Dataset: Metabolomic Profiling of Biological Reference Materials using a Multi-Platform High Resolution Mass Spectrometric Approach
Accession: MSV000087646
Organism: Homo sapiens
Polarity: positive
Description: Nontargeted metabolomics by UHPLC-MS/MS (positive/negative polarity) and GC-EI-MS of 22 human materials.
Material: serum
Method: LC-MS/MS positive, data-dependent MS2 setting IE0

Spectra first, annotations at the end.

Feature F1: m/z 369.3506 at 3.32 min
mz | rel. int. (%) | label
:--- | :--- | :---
57.0701 | 4 | C4H9+
81.0697 | 8 | C6H9+
83.0856 | 6 | C6H11+
95.0852 | 11 | C7H11+
97.1012 | 7 | C7H13+
107.0855 | 4 | C8H11+
109.1011 | 16 | C8H13+
111.1164 | 5 | C8H15+
121.1008 | 7 | C9H13+
123.1164 | 6 | C9H15+
133.1010 | 4 | C10H13+
135.1166 | 15 | C10H15+
147.1166 | 25 | C11H15+
149.1321 | 5 | C11H17+
161.1321 | 24 | C12H17+
165.1634 | 4 | C12H21+
175.1473 | 8 | C13H19+
189.1638 | 4 | C14H21+
203.1789 | 6 | C15H23+
205.1947 | 4 | C15H25+
215.1795 | 5 | C16H23+
217.1937 | 4 | 
233.2257 | 6 | C17H29+
243.2099 | 9 | C18H27+
247.2402 | 4 | 
257.2254 | 4 | C19H29+
259.2426 | 9 | C19H31+
369.3509 | 100 | C27H45+ (precursor)
Feature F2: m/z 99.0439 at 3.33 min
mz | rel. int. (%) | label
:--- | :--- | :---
53.0389 | 24 | C4H5+ (loss of CH2O2)
54.0341 | 2 | 
55.0181 | 3 | C3H3O+ (loss of C2H4O)
55.0544 | 3 | C4H7+ (loss of CO2)
56.9651 | 6 | 
57.0338 | 5 | C3H5O+ (loss of C2H2O)
57.9350 | 8 | 
69.0335 | 61 | C4H5O+ (loss of CH2O)
71.0492 | 25 | C4H7O+ (loss of CO)
71.0604 | 12 | 
72.9371 | 2 | 
73.9375 | 3 | 
79.0543 | 2 | 
80.9451 | 2 | 
81.0334 | 14 | C5H5O+ (loss of H2O)
81.0698 | 10 | 
82.0286 | 4 | 
82.0650 | 4 | 
87.0040 | 3 | 
88.0230 | 3 | 
97.0076 | 6 | 
99.0440 | 100 | C5H7O2+ (precursor)
Feature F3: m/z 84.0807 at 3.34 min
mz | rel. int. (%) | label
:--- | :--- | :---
56.0497 | 100 | C3H6N+ (loss of C2H4)
77.9418 | 12 | 
84.0808 | 53 | C5H10N+ (precursor)
Feature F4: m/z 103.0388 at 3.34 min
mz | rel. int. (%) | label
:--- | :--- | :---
56.9650 | 5 | 
57.0337 | 41 | C3H5O+ (loss of CH2O2)
61.0286 | 6 | C2H5O2+ (loss of C2H2O)
75.0440 | 3 | 
84.9596 | 21 | 
85.0283 | 100 | C4H5O2+ (loss of H2O)
103.0388 | 94 | C4H7O3+ (precursor)
Feature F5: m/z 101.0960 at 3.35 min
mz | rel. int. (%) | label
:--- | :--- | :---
55.0545 | 74 | C4H7+ (loss of C2H6O)
57.0702 | 6 | C4H9+ (loss of C2H4O)
59.0494 | 23 | C3H7O+ (loss of C3H6)
59.9304 | 4 | 
59.9406 | 4 | 
69.0335 | 10 | 
72.9374 | 3 | 
73.0284 | 4 | 
73.0648 | 57 | C4H9O+ (loss of C2H4)
83.0492 | 4 | 
83.0854 | 100 | C6H11+ (loss of H2O)
101.0961 | 22 | C6H13O+ (precursor)
Feature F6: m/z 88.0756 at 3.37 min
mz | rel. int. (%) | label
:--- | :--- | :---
53.0389 | 4 | C4H5+ (loss of H2O + NH3)
56.0497 | 5 | C3H6N+ (loss of CH4O)
56.9626 | 2 | 
56.9650 | 13 | 
60.0444 | 2 | 
60.0810 | 3 | C3H10N+ (loss of CO)
70.0652 | 71 | C4H8N+ (loss of H2O)
71.0492 | 16 | C4H7O+ (loss of NH3)
72.9982 | 12 | 
74.9374 | 3 | 
88.0756 | 100 | C4H10NO+ (precursor)
Feature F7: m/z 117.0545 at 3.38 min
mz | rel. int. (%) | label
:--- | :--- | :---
57.0337 | 4 | 
57.9350 | 16 | 
69.0335 | 100 | C4H5O+ (loss of CH4O2)
71.0491 | 13 | C4H7O+ (loss of CH2O2)
80.9450 | 5 | 
99.0440 | 10 | C5H7O2+ (loss of H2O)
117.0544 | 13 | C5H9O3+ (precursor)
Feature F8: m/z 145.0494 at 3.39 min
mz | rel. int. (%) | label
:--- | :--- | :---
53.0390 | 8 | C4H5+ (loss of C2H4O4)
57.0336 | 8 | C3H5O+ (loss of C3H4O3)
62.9289 | 4 | 
69.0335 | 6 | C4H5O+ (loss of C2H4O3)
71.0490 | 28 | C4H7O+ (loss of C2H2O3)
81.0335 | 17 | C5H5O+ (loss of CH2O2 + H2O)
83.0127 | 9 | C4H3O2+ (loss of C2H6O2)
84.9594 | 5 | 
85.0283 | 20 | C4H5O2+ (loss of C2H4O2)
87.0076 | 9 | C3H3O3+ (loss of C3H6O)
91.0572 | 5 | 
99.0439 | 100 | C5H7O2+ (loss of CH2O2)
101.0236 | 6 | C4H5O3+ (loss of C2H4O)
103.9556 | 3 | 
116.9659 | 53 | 
117.1021 | 6 | 
118.9639 | 3 | 
121.9662 | 31 | 
122.0193 | 22 | 
126.9552 | 6 | 
127.0388 | 46 | C6H7O3+ (loss of H2O)
145.0494 | 70 | C6H9O4+ (precursor)
Feature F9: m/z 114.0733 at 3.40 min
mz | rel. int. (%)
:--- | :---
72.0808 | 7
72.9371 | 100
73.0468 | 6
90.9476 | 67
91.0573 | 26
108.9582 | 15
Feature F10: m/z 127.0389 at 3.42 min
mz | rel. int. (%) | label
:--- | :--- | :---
53.0389 | 5 | C4H5+ (loss of C2H2O3)
53.9394 | 5 | 
55.0182 | 3 | C3H3O+ (loss of C3H4O2)
55.0545 | 4 | C4H7+ (loss of C2O3)
57.0339 | 1 | C3H5O+ (loss of C3H2O2)
57.9350 | 5 | 
67.9350 | 5 | 
69.0336 | 4 | C4H5O+ (loss of C2H2O2)
71.0491 | 9 | C4H7O+ (loss of C2O2)
72.9373 | 2 | 
81.0335 | 17 | C5H5O+ (loss of CH2O2)
81.0700 | 2 | 
83.0125 | 2 | C4H3O2+ (loss of C2H4O)
83.0491 | 4 | C5H7O+ (loss of CO2)
85.0284 | 4 | C4H5O2+ (loss of C2H2O)
85.0759 | 8 | 
97.0279 | 2 | C5H5O2+ (loss of CH2O)
99.0438 | 8 | C5H7O2+ (loss of CO)
109.0284 | 23 | C6H5O2+ (loss of H2O)
110.0235 | 4 | 
110.0715 | 6 | 
116.9655 | 3 | 
116.9720 | 4 | 
117.9349 | 2 | 
127.0389 | 100 | C6H7O3+ (precursor)
Feature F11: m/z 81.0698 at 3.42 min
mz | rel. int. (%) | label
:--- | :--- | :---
53.0026 | 2 | 
53.0389 | 58 | C4H5+ (loss of C2H4)
62.9900 | 4 | 
65.0387 | 2 | C5H5+ (loss of CH4)
66.0463 | 2 | 
79.0542 | 55 | 
81.0698 | 100 | C6H9+ (precursor)
Feature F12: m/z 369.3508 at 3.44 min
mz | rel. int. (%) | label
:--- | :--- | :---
81.0698 | 9 | C6H9+
83.0854 | 5 | C6H11+
95.0854 | 13 | C7H11+
97.1011 | 5 | C7H13+
109.1008 | 14 | C8H13+
121.1011 | 4 | C9H13+
123.1167 | 6 | C9H15+
133.1013 | 6 | C10H13+
135.1168 | 15 | C10H15+
137.1323 | 4 | C10H17+
147.1167 | 27 | C11H15+
149.1325 | 9 | C11H17+
161.1323 | 22 | C12H17+
165.1635 | 5 | C12H21+
175.1481 | 9 | C13H19+
179.1795 | 4 | C13H23+
189.1637 | 6 | C14H21+
201.1639 | 5 | C15H21+
203.1790 | 6 | C15H23+
215.1790 | 7 | C16H23+
229.1959 | 5 | C17H25+
233.2260 | 6 | C17H29+
243.2104 | 5 | C18H27+
257.2253 | 5 | C19H29+
259.2413 | 6 | C19H31+
273.2575 | 4 | C20H33+ (loss of C7H12)
287.2730 | 6 | C21H35+ (loss of C6H10)
369.3510 | 100 | C27H45+ (precursor)
Feature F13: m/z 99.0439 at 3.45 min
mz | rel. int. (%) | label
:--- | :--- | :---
53.0389 | 22 | C4H5+ (loss of CH2O2)
54.0341 | 3 | 
55.0545 | 4 | C4H7+ (loss of CO2)
56.9425 | 2 | 
56.9650 | 6 | 
57.0338 | 6 | C3H5O+ (loss of C2H2O)
57.9350 | 5 | 
61.0285 | 2 | 
69.0335 | 58 | C4H5O+ (loss of CH2O)
71.0492 | 24 | C4H7O+ (loss of CO)
71.0603 | 12 | 
73.9373 | 2 | 
79.0543 | 3 | 
80.9448 | 2 | 
81.0334 | 13 | C5H5O+ (loss of H2O)
81.0699 | 9 | 
82.0287 | 5 | 
82.0651 | 2 | 
87.0039 | 3 | 
88.0041 | 3 | 
97.0078 | 6 | 
99.0440 | 100 | C5H7O2+ (precursor)
Feature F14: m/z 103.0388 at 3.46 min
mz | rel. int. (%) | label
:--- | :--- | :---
56.9651 | 4 | 
57.0337 | 39 | C3H5O+ (loss of CH2O2)
61.0287 | 6 | C2H5O2+ (loss of C2H2O)
84.9596 | 20 | 
85.0283 | 98 | C4H5O2+ (loss of H2O)
103.0389 | 100 | C4H7O3+ (precursor)
Feature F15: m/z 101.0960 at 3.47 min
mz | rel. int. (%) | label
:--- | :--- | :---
53.0028 | 3 | 
55.0181 | 3 | 
55.0545 | 72 | C4H7+ (loss of C2H6O)
57.0702 | 6 | C4H9+ (loss of C2H4O)
59.0494 | 25 | C3H7O+ (loss of C3H6)
59.9305 | 4 | 
69.0338 | 8 | 
72.9373 | 5 | 
73.0285 | 4 | 
73.0395 | 4 | 
73.0648 | 68 | C4H9O+ (loss of C2H4)
83.0494 | 8 | 
83.0854 | 100 | C6H11+ (loss of H2O)
101.0960 | 23 | C6H13O+ (precursor)
Feature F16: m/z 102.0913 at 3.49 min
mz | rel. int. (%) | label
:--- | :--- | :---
56.0133 | 5 | 
56.0497 | 23 | C3H6N+ (loss of C2H6O)
57.0337 | 2 | 
57.0701 | 2 | C4H9+ (loss of CH3NO)
58.0653 | 6 | C3H8N+ (loss of C2H4O)
59.0732 | 2 | 
60.0446 | 29 | C2H6NO+ (loss of C3H6)
60.0810 | 3 | C3H10N+ (loss of C2H2O)
60.9955 | 2 | 
67.0416 | 2 | 
72.0443 | 2 | C3H6NO+ (loss of C2H6)
72.0810 | 2 | 
74.0600 | 5 | C3H8NO+ (loss of C2H4)
74.0962 | 2 | C4H12N+ (loss of CO)
78.9969 | 2 | 
84.0444 | 5 | 
84.0885 | 2 | 
85.0283 | 9 | 
85.0646 | 3 | C5H9O+ (loss of NH3)
87.0678 | 50 | 
97.0075 | 21 | 
102.0912 | 100 | C5H12NO+ (precursor)
Feature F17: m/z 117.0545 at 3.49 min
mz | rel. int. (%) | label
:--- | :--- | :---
57.0338 | 4 | 
57.9350 | 16 | 
69.0335 | 100 | C4H5O+ (loss of CH4O2)
71.0491 | 15 | C4H7O+ (loss of CH2O2)
80.9449 | 5 | 
99.0439 | 10 | C5H7O2+ (loss of H2O)
117.0546 | 14 | C5H9O3+ (precursor)
Feature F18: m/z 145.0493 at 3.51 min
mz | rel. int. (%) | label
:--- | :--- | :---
53.0389 | 7 | C4H5+ (loss of C2H4O4)
55.0182 | 5 | C3H3O+ (loss of C3H6O3)
57.0336 | 8 | C3H5O+ (loss of C3H4O3)
62.9293 | 3 | 
69.0336 | 9 | C4H5O+ (loss of C2H4O3)
71.0491 | 33 | C4H7O+ (loss of C2H2O3)
81.0335 | 17 | C5H5O+ (loss of CH2O2 + H2O)
83.0128 | 14 | C4H3O2+ (loss of C2H6O2)
84.9598 | 4 | 
85.0286 | 20 | C4H5O2+ (loss of C2H4O2)
86.0312 | 3 | 
87.0076 | 11 | C3H3O3+ (loss of C3H6O)
91.0573 | 6 | 
99.0440 | 100 | C5H7O2+ (loss of CH2O2)
101.0232 | 7 | C4H5O3+ (loss of C2H4O)
109.0285 | 4 | C6H5O2+ (loss of 2 H2O)
116.9661 | 50 | 
117.1020 | 7 | 
121.9659 | 33 | 
122.0193 | 20 | 
126.9553 | 4 | 
127.0388 | 49 | C6H7O3+ (loss of H2O)
145.0495 | 73 | C6H9O4+ (precursor)
Feature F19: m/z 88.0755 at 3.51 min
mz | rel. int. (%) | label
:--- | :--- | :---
53.0389 | 4 | C4H5+ (loss of H2O + NH3)
56.0498 | 6 | C3H6N+ (loss of CH4O)
56.9650 | 16 | 
70.0369 | 3 | 
70.0652 | 77 | C4H8N+ (loss of H2O)
71.0491 | 13 | C4H7O+ (loss of NH3)
72.9981 | 16 | 
88.0756 | 100 | C4H10NO+ (precursor)
Feature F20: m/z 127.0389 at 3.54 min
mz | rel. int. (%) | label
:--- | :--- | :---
53.0389 | 7 | C4H5+ (loss of C2H2O3)
53.9394 | 4 | 
55.0182 | 4 | C3H3O+ (loss of C3H4O2)
55.0546 | 3 | C4H7+ (loss of C2O3)
57.0338 | 2 | C3H5O+ (loss of C3H2O2)
57.9350 | 7 | 
67.9350 | 5 | 
69.0335 | 3 | C4H5O+ (loss of C2H2O2)
71.0492 | 8 | C4H7O+ (loss of C2O2)
80.9450 | 1 | 
81.0335 | 14 | C5H5O+ (loss of CH2O2)
81.0699 | 2 | 
83.0127 | 1 | C4H3O2+ (loss of C2H4O)
83.0492 | 4 | C5H7O+ (loss of CO2)
85.0284 | 3 | C4H5O2+ (loss of C2H2O)
85.0759 | 9 | 
85.9452 | 3 | 
99.0440 | 9 | C5H7O2+ (loss of CO)
99.0546 | 2 | 
103.9556 | 2 | 
109.0284 | 23 | C6H5O2+ (loss of H2O)
109.0649 | 1 | 
110.0236 | 4 | 
110.0715 | 2 | 
116.9658 | 5 | 
116.9721 | 5 | 
118.9430 | 2 | 
127.0390 | 100 | C6H7O3+ (precursor)

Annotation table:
F1 (369.3506): The ion is C27H45+.
F2 (99.0439): The ion is C5H7O2+.
Ranked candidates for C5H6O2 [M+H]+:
  Furfuryl alcohol, OCc1ccco1: 0.06
  2-oxopent-3-enal, CC=CC(=O)C=O: 0.06
  2H-pyran-5-one, O=C1C=CCOC1: 0.03
  not listed: 0.85
F3 (84.0807): The ion is C5H10N+.
Ranked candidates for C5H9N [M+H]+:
  Pentanenitrile, CCCCC#N: 0.06
  2-Methylbutyronitrile, CCC(C)C#N: 0.06
  not listed: 0.88
F4 (103.0388): Ion C4H7O3+, likely [M+H]+ of C4H6O3; structure open.
Ranked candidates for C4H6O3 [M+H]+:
  Acetoacetic acid, CC(=O)CC(=O)O: 0.09
  O=C1CC(O)CO1: 0.06
  3,4-dihydroxybut-3-en-2-one, CC(=O)C(O)=CO: 0.05
  not listed: 0.80
F5 (101.0960): Ion C6H13O+, likely [M+H]+ of C6H12O; structure open.
F6 (88.0756): The ion is C4H10NO+.
F7 (117.0545): Ion C5H9O3+, likely [M+H]+ of C5H8O3; structure open.
Ranked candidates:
  3,7-dioxabicyclo[4.1.0]heptan-5-ol, OC1COCC2OC12 as [M+H]+: 0.05
  2,5-Anhydro-xylitol, OCC1OCC(O)C1O as [M+H-H2O]+: 0.04
  2-(hydroxymethyl)-2,3-dihydrofuran-3-ol, OCC1OC=CC1O as [M+H]+: 0.04
  2,6-dioxabicyclo[3.2.0]heptan-4-ol, OC1COC2COC12 as [M+H]+: 0.03
  not listed: 0.84
F8 (145.0494): The ion is C6H9O4+.
F9 (114.0733): Unassigned.
F10 (127.0389): The ion is C6H7O3+.
F11 (81.0698): The ion is C6H9+.
F12 (369.3508): The ion is C27H45+.
F13 (99.0439): The ion is C5H7O2+.
Ranked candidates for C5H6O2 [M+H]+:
  Furfuryl alcohol, OCc1ccco1: 0.06
  2-oxopent-3-enal, CC=CC(=O)C=O: 0.06
  2H-pyran-5-one, O=C1C=CCOC1: 0.03
  not listed: 0.85
F14 (103.0388): Ion C4H7O3+, likely [M+H]+ of C4H6O3; structure open.
Ranked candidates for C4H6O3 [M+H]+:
  Acetoacetic acid, CC(=O)CC(=O)O: 0.09
  O=C1CC(O)CO1: 0.06
  3,4-dihydroxybut-3-en-2-one, CC(=O)C(O)=CO: 0.05
  not listed: 0.80
F15 (101.0960): Ion C6H13O+, likely [M+H]+ of C6H12O; structure open.
F16 (102.0913): The ion is C5H12NO+.
F17 (117.0545): Ion C5H9O3+, likely [M+H]+ of C5H8O3; structure open.
Ranked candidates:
  3,7-dioxabicyclo[4.1.0]heptan-5-ol, OC1COCC2OC12 as [M+H]+: 0.05
  2,5-Anhydro-xylitol, OCC1OCC(O)C1O as [M+H-H2O]+: 0.04
  2-(hydroxymethyl)-2,3-dihydrofuran-3-ol, OCC1OC=CC1O as [M+H]+: 0.04
  2,6-dioxabicyclo[3.2.0]heptan-4-ol, OC1COC2COC12 as [M+H]+: 0.03
  not listed: 0.84
F18 (145.0493): The ion is C6H9O4+.
F19 (88.0755): Ion C4H10NO+, likely [M+H]+ of C4H9NO; structure open.
Ranked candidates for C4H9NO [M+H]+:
  3-iminobutan-2-ol, CC(=N)C(C)O: 0.09
  4-iminobutan-2-ol, CC(O)CC=N: 0.08
  4-iminobutan-1-ol, N=CCCCO: 0.05
  not listed: 0.78
F20 (127.0389): The ion is C6H7O3+.
